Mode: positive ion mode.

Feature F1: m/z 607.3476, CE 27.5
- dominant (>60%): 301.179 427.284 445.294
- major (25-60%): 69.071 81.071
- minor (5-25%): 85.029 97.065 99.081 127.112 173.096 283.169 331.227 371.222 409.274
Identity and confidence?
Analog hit: a known compound | CC(C)(CCC(O)C(C)(O)C1CCC2(O)C3=CC(=O)C4CC(O)C(O)CC4(C)C3CCC12C)OC1OC(CO)C(O)C(O)C1O | [M+H-H2O]+ | delta -18.0106 | -H2O. That gives C33H51O10+. The link is tentative.
Assigned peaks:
- 69.071 C5H9+
- 81.071 C6H9+
- 85.029 C4H5O2+
- 97.065 C6H9O+
- 99.081 C6H11O+
- 127.112 C8H15O+
- 173.096 C12H13O+
- 283.169 C19H23O2+
- 301.179 C19H25O3+
- 331.227 C21H31O3+
- 409.274 C27H37O3+
- 427.284 C27H39O4+
- 445.294 C27H41O5+

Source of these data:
Study organism: Stachyurus yunnanensis
Mass spectrometer: Q Exactive
Title: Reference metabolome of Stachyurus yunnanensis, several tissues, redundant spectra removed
